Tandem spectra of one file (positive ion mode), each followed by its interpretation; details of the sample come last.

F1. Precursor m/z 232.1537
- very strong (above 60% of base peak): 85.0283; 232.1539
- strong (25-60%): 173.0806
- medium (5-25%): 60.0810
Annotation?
C11H22NO4, seen as [M]+: CAR 4:0. The spectrum gives chain length, not branching or attachment site. Elutes at 471 s.
Peak formulas, by exact mass: 232.1539 C11H22NO4+ (precursor); 173.0806 C8H13O4+ loss of C3H9N; 85.0283 C4H5O2+ loss of C7H17NO2; 60.0810 C3H10N+ loss of C8H12O4

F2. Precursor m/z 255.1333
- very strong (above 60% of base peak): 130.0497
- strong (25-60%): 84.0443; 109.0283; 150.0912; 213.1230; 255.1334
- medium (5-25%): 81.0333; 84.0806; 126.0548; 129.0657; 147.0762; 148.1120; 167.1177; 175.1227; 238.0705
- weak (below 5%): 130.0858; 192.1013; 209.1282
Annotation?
The ion is C12H19N2O4+. Estimated probability 0.99. Elutes at 471 s.
Peak formulas, by exact mass: 255.1334 C12H19N2O4+ (precursor); 213.1230 C10H17N2O3+ loss of C2H2O; 209.1282 C11H17N2O2+ loss of CH2O2; 175.1227 C11H15N2+ loss of CH4O4; 167.1177 C9H15N2O+ loss of C3H4O3; 150.0912 C9H12NO+ loss of C3H7NO3; 148.1120 C10H14N+ loss of C2H5NO4; 147.0762 C5H11N2O3+ loss of C7H8O; 130.0497 C5H8NO3+ loss of C7H11NO; 129.0657 C5H9N2O2+ loss of C7H10O2; 126.0548 C6H8NO2+ loss of C6H11NO2; 109.0283 C6H5O2+ loss of C6H14N2O2; 84.0806 C5H10N+ loss of C7H9NO4; 84.0443 C4H6NO+ loss of C8H13NO3; 81.0333 C5H5O+ loss of C7H14N2O3

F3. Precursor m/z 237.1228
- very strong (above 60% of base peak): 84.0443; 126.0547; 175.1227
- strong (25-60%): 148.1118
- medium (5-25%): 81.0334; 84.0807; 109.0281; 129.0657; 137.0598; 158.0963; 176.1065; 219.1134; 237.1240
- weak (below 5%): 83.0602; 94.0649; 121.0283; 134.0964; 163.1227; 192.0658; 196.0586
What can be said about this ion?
The ion is C12H17N2O3+. Estimated probability 1.00. Elutes at 472 s.
Peak formulas, by exact mass: 237.1240 C12H17N2O3+ (precursor); 219.1134 C12H15N2O2+ loss of H2O; 176.1065 C11H14NO+ loss of CH3NO2; 175.1227 C11H15N2+ loss of CH2O3; 158.0963 C11H12N+ loss of CH5NO3; 148.1118 C10H14N+ loss of C2H3NO3; 137.0598 C8H9O2+ loss of C4H8N2O; 129.0657 C5H9N2O2+ loss of C7H8O; 126.0547 C6H8NO2+ loss of C6H9NO; 121.0283 C7H5O2+ loss of C5H12N2O; 109.0281 C6H5O2+ loss of C6H12N2O; 94.0649 C6H8N+ loss of C6H9NO3; 84.0807 C5H10N+ loss of C7H7NO3; 84.0443 C4H6NO+ loss of C8H11NO2; 83.0602 C4H7N2+ loss of C8H10O3; 81.0334 C5H5O+ loss of C7H12N2O2

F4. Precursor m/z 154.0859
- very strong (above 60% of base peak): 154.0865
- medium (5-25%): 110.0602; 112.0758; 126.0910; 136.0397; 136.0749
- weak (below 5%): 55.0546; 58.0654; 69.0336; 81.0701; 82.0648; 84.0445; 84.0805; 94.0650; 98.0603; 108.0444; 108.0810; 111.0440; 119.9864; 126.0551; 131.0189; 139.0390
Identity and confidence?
The ion is C8H12NO2+. Estimated probability 1.00. Elutes at 472 s.
Peak formulas, by exact mass: 154.0865 C8H12NO2+ (precursor); 136.0749 C8H10NO+ loss of H2O; 126.0910 C7H12NO+ loss of CO; 126.0551 C6H8NO2+ loss of C2H4; 112.0758 C6H10NO+ loss of C2H2O; 111.0440 C6H7O2+ loss of C2H5N; 110.0602 C6H8NO+ loss of C2H4O; 108.0810 C7H10N+ loss of CH2O2; 108.0444 C6H6NO+ loss of C2H6O; 98.0603 C5H8NO+ loss of C3H4O; 94.0650 C6H8N+ loss of C2H4O2; 84.0805 C5H10N+ loss of C3H2O2; 84.0445 C4H6NO+ loss of C4H6O; 82.0648 C5H8N+ loss of C3H4O2; 81.0701 C6H9+ loss of C2H3NO2; 69.0336 C4H5O+ loss of C4H7NO; 58.0654 C3H8N+ loss of C5H4O2; 55.0546 C4H7+ loss of C4H5NO2

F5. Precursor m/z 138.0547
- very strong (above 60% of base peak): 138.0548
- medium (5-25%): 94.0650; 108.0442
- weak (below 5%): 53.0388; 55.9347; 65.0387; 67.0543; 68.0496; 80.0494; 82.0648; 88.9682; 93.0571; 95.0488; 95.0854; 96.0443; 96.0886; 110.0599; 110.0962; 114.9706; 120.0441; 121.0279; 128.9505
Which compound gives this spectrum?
The ion is C7H8NO2+. Estimated probability 1.00. Elutes at 475 s.
Peak formulas, by exact mass: 138.0548 C7H8NO2+ (precursor); 121.0279 C7H5O2+ loss of NH3; 120.0441 C7H6NO+ loss of H2O; 110.0599 C6H8NO+ loss of CO; 108.0442 C6H6NO+ loss of CH2O; 96.0443 C5H6NO+ loss of C2H2O; 95.0488 C6H7O+ loss of HNCO; 94.0650 C6H8N+ loss of CO2; 93.0571 C6H7N+•; 82.0648 C5H8N+ loss of C2O2; 80.0494 C5H6N+ loss of C2H2O2; 68.0496 C4H6N+ loss of C3H2O2; 67.0543 C5H7+ loss of C2HNO2; 65.0387 C5H5+ loss of C2H3NO2; 53.0388 C4H5+ loss of C3H3NO2

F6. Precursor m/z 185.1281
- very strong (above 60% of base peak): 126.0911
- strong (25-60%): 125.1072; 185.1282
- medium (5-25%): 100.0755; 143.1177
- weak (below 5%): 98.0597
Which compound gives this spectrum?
The ion is C9H17N2O2+. Likely class: Pyrrolidines. Estimated probability 1.00. Elutes at 476 s.
Peak formulas, by exact mass: 185.1282 C9H17N2O2+ (precursor); 143.1177 C7H15N2O+ loss of C2H2O; 126.0911 C7H12NO+ loss of C2H5NO; 125.1072 C7H13N2+ loss of C2H4O2; 100.0755 C5H10NO+ loss of C4H7NO

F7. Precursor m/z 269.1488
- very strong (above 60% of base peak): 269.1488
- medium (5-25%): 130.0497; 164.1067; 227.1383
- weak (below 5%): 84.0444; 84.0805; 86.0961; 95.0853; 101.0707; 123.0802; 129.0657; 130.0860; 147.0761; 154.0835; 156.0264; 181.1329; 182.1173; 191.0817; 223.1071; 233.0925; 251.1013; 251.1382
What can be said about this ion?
C13H21N2O4+; most likely C13H20N2O4 as [M+H]+. No structure assigned. Estimated probability 0.96. Elutes at 477 s.
Peak formulas, by exact mass: 269.1488 C13H21N2O4+ (precursor); 251.1382 C13H19N2O3+ loss of H2O; 227.1383 C11H19N2O3+ loss of C2H2O; 223.1071 C11H15N2O3+ loss of C2H6O; 191.0817 C10H11N2O2+ loss of C3H10O2; 182.1173 C10H16NO2+ loss of C3H5NO2; 181.1329 C10H17N2O+ loss of C3H4O3; 164.1067 C10H14NO+ loss of C3H7NO3; 147.0761 C5H11N2O3+ loss of C8H10O; 130.0860 C6H12NO2+ loss of C7H9NO2; 130.0497 C5H8NO3+ loss of C8H13NO; 129.0657 C5H9N2O2+ loss of C8H12O2; 123.0802 C8H11O+ loss of C5H10N2O3; 101.0707 C4H9N2O+ loss of C9H12O3; 95.0853 C7H11+ loss of C6H10N2O4; 86.0961 C5H12N+ loss of C8H9NO4; 84.0805 C5H10N+ loss of C8H11NO4; 84.0444 C4H6NO+ loss of C9H15NO3
Possible structures for C13H20N2O4 [M+H]+ (probability): CC(=O)NC(CCCCNCc1ccco1)C(=O)O 13%; not listed 87%

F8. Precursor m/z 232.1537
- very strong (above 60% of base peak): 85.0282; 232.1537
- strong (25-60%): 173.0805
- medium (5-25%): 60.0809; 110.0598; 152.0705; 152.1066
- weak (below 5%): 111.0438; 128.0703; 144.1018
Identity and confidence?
C11H22NO4, seen as [M]+: CAR 4:0. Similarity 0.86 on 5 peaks. Elutes at 478 s.
Peak formulas, by exact mass: 232.1537 C11H22NO4+ (precursor); 173.0805 C8H13O4+ loss of C3H9N; 144.1018 C7H14NO2+ loss of C4H8O2; 85.0282 C4H5O2+ loss of C7H17NO2; 60.0809 C3H10N+ loss of C8H12O4

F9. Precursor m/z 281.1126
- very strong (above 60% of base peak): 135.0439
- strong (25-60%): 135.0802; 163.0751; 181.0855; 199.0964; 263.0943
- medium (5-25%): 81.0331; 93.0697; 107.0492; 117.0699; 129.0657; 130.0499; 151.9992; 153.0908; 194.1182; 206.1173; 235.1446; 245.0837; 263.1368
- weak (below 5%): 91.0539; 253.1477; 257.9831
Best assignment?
C13H17N2O5+; most likely C13H16N2O5 as [M+H]+. No structure assigned. Likely class: Carboxylic acids and derivatives. Estimated probability 0.95. Elutes at 479 s.
Peak formulas, by exact mass: 206.1173 C12H16NO2+ loss of CHNO3; 199.0964 C10H15O4+ loss of C3H2N2O; 194.1182 C11H16NO2+ loss of C2HNO3; 181.0855 C10H13O3+ loss of C3H4N2O2; 163.0751 C10H11O2+ loss of C3H6N2O3; 153.0908 C9H13O2+ loss of C4H4N2O3; 135.0802 C9H11O+ loss of C4H6N2O4; 135.0439 C8H7O2+ loss of C5H10N2O3; 130.0499 C5H8NO3+ loss of C8H9NO2; 129.0657 C5H9N2O2+ loss of C8H8O3; 117.0699 C9H9+ loss of C4H8N2O5; 107.0492 C7H7O+ loss of C6H10N2O4; 93.0697 C7H9+ loss of C6H8N2O5; 91.0539 C7H7+ loss of C6H10N2O5; 81.0331 C5H5O+

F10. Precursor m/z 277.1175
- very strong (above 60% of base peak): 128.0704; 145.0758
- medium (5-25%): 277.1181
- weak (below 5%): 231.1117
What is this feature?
The ion is C14H17N2O4+. Estimated probability 0.98. Elutes at 480 s.
Peak formulas, by exact mass: 277.1181 C14H17N2O4+ (precursor); 145.0758 C9H9N2+ loss of C5H8O4; 128.0704 C6H10NO2+ loss of C8H7NO2

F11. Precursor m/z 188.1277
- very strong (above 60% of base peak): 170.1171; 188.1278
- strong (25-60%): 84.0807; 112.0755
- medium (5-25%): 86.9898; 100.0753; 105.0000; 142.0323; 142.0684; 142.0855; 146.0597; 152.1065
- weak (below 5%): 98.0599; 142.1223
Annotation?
C9H18NO3+; most likely C9H17NO3 as [M+H]+. No structure assigned. Estimated probability 0.74. Elutes at 481 s.
Peak formulas, by exact mass: 188.1278 C9H18NO3+ (precursor); 170.1171 C9H16NO2+ loss of H2O; 152.1065 C9H14NO+ loss of 2 H2O; 142.0855 C7H12NO2+ loss of C2H6O; 112.0755 C6H10NO+ loss of C3H8O2; 100.0753 C5H10NO+ loss of C4H8O2; 98.0599 C5H8NO+ loss of C4H10O2; 84.0807 C5H10N+ loss of C4H8O3

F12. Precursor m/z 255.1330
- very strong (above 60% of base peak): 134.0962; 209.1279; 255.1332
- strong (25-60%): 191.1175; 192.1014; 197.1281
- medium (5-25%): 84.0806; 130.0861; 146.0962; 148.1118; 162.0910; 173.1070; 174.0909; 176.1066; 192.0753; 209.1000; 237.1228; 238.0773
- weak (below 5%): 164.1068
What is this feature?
C12H19N2O4+; most likely C12H18N2O4 as [M+H]+. No structure assigned. Estimated probability 0.99. Elutes at 482 s.
Peak formulas, by exact mass: 255.1332 C12H19N2O4+ (precursor); 237.1228 C12H17N2O3+ loss of H2O; 209.1279 C11H17N2O2+ loss of CH2O2; 197.1281 C10H17N2O2+ loss of C2H2O2; 192.1014 C11H14NO2+ loss of CH5NO2; 191.1175 C11H15N2O+ loss of CH2O2 + H2O; 176.1066 C11H14NO+ loss of CH5NO3; 174.0909 C11H12NO+ loss of CH7NO3; 173.1070 C11H13N2+ loss of CH6O4; 164.1068 C10H14NO+ loss of C2H5NO3; 162.0910 C10H12NO+ loss of C2H7NO3; 148.1118 C10H14N+ loss of C2H5NO4; 146.0962 C10H12N+ loss of C2H7NO4; 134.0962 C9H12N+ loss of C3H7NO4; 130.0861 C6H12NO2+ loss of C6H7NO2; 84.0806 C5H10N+ loss of C7H9NO4
Possible structures for C12H18N2O4 [M+H]+ (probability): pyrraline, NC(CCCCn1c(C=O)ccc1CO)C(=O)O 9%; NC(CCCCn1cccc1C(=O)CO)C(=O)O (in silico) 5%; not listed 86%

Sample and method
Source: Homo sapiens
Preparation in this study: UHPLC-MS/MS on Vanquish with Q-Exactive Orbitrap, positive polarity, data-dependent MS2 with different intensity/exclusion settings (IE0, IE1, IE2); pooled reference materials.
Run details: method: LC-MS/MS positive, data-dependent MS2 setting IE2; material: urine; treatment: smokers
Project: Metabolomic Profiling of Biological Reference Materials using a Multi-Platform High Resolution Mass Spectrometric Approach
